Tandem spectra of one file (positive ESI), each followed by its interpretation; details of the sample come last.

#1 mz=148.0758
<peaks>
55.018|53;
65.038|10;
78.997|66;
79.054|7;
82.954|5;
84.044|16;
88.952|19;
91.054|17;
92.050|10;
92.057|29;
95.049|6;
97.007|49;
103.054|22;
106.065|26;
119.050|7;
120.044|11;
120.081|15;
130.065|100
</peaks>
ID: Ion C9H10NO+, likely [M+H]+ of C9H9NO; structure open. RT = 139 s.
Peak assignments: 55.018 = C3H3O+ loss of C6H7N | 65.038 = C5H5+ loss of C4H5NO | 79.054 = C6H7+ loss of C3H3NO | 84.044 = C4H6NO+ loss of C5H4 | 91.054 = C7H7+ loss of C2H3NO | 92.050 = C6H6N+ loss of C3H4O | 95.049 = C6H7O+ loss of C3H3N | 103.054 = C8H7+ loss of CH3NO | 106.065 = C7H8N+ loss of C2H2O | 119.050 = C8H7O+ loss of CH3N | 120.044 = C7H6NO+ loss of C2H4 | 120.081 = C8H10N+ loss of CO | 130.065 = C9H8N+ loss of H2O
Chance of each structure for C9H9NO [M+H]+: 2-Indanone oxime, ON=C1Cc2ccccc2C1 10% | Indole-3-carbinol, OCc1c[nH]c2ccccc12 3% | 2,3-dihydro-1H-quinolin-4-one, O=C1CCNc2ccccc21 3% | 1-azaspiro[4.5]deca-1,3,6-trien-8-one, O=C1C=CC2(C=CC=N2)CC1 3% | something else 81%

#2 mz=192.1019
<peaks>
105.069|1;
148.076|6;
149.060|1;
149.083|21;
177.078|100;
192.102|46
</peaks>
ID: The ion is C11H14NO2+. RT = 141 s.
Peak assignments: 148.076 = C9H10NO+ loss of C2H4O | 149.083 = C9H11NO+• | 177.078 = C10H11NO2+• | 192.102 = C11H14NO2+ (precursor)

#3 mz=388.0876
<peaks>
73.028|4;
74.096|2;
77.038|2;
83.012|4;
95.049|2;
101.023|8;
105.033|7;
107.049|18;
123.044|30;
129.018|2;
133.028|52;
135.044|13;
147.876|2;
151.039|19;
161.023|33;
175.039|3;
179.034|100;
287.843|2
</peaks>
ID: The ion is C15H18NO11+. RT = 142 s.
Peak assignments: 73.028 = C3H5O2+ | 101.023 = C4H5O3+ | 105.033 = C7H5O+ | 107.049 = C7H7O+ | 123.044 = C7H7O2+ | 133.028 = C8H5O2+ | 135.044 = C8H7O2+ | 151.039 = C8H7O3+ | 161.023 = C9H5O3+ | 179.034 = C9H7O4+

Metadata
Species: Piper arboreum
Method: Orbitrap ID-X, LC-MS/MS
Study: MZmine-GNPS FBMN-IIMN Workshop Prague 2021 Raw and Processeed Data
